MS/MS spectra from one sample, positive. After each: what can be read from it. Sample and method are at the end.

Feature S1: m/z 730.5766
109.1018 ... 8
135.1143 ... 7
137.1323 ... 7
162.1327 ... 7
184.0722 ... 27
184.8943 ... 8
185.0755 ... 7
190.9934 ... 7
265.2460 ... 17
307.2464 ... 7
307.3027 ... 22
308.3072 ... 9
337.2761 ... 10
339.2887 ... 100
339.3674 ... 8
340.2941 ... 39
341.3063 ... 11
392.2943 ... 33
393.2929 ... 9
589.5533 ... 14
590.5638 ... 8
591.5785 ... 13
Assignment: The ion is C41H81NO7P+. Likely class: Glycerophospholipids. Retention 10.0 min.
Peaks:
- 590.5638 = C35H77NO3P+
- 589.5533 = C39H73O3+
- 341.3063 = C21H41O3+
- 339.2887 = C21H39O3+
- 137.1323 = C10H17+
- 109.1018 = C8H13+

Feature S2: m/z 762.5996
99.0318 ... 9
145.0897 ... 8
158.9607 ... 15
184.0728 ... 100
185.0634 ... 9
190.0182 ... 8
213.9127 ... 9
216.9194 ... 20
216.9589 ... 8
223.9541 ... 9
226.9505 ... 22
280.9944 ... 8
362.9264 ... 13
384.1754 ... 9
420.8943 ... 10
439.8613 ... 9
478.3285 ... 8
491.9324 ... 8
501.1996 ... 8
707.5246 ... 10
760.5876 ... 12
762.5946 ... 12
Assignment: Level 3: PC 34:0 | C42H84NO8P | [M+H]+. Retention 13.0 min.
Peaks:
- 478.3285 = C24H49NO6P+

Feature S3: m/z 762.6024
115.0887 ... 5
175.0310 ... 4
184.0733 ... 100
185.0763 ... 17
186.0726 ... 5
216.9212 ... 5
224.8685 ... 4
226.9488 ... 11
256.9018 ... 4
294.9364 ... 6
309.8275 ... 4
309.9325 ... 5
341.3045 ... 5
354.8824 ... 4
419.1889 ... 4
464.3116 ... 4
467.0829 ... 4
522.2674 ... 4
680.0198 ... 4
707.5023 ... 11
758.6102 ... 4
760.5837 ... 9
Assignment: Level 3: PC 34:0 | C42H84NO8P | [M+H]+. Sum composition; the individual chains are not resolved. Retention 10.8 min.
Peaks:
- 341.3045 = C21H41O3+

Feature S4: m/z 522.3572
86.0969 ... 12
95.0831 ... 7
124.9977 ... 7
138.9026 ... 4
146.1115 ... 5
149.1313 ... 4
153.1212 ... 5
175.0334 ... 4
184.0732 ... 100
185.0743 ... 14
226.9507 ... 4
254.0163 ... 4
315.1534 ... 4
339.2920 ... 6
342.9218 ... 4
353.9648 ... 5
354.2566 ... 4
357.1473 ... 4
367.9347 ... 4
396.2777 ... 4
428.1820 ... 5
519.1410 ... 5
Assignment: The ion is C26H53NO7P+. Likely class: Glycerophospholipids. Retention 6.7 min.
Peaks:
- 149.1313 = C11H17+
- 86.0969 = C5H12N+

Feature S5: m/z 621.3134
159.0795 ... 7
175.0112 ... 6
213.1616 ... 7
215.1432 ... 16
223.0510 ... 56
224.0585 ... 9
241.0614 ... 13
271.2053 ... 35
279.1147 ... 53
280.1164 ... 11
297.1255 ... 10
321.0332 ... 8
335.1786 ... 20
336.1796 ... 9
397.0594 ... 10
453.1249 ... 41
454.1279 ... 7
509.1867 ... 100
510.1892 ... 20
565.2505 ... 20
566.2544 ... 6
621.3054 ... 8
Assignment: Ion C33H51O7P2+, likely [M+H]+ of C33H50O7P2; structure open. Likely class: Benzene and substituted derivatives. Retention 9.7 min.
Peaks:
- 621.3054 = precursor
- 565.2505 = C29H43O7P2+ loss of C4H8
- 509.1867 = C25H35O7P2+
- 453.1249 = C21H27O7P2+
- 397.0594 = C17H19O7P2+
- 279.1147 = C15H20O3P+
- 271.2053 = C19H27O+
- 241.0614 = C11H14O4P+
- 215.1432 = C15H19O+
- 159.0795 = C11H11O+
Ranked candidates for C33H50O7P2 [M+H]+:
- CC(C)(C)c1ccc(OP2OCC3(CO2)COP(=O)(Oc2ccc(C(C)(C)C)cc2C(C)(C)C)OC3)c(C(C)(C)C)c1, p=0.30
- CC(C)(C)c1ccc(OP2(=O)OCC3(CO2)COP(=O)(c2ccc(C(C)(C)C)cc2C(C)(C)C)OC3)c(C(C)(C)C)c1 (in silico), p=0.04
- none of these, p=0.66

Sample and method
Organism or sample type: Homo sapiens
Acquired on: maXis
Run details: method: C18 reversed-phase, positive ESI, maXis qTOF; material: mouth rinse
Project: Cross Sectional CF Sputum Samples
Keywords: cystic fibrosis, sputum
MassIVE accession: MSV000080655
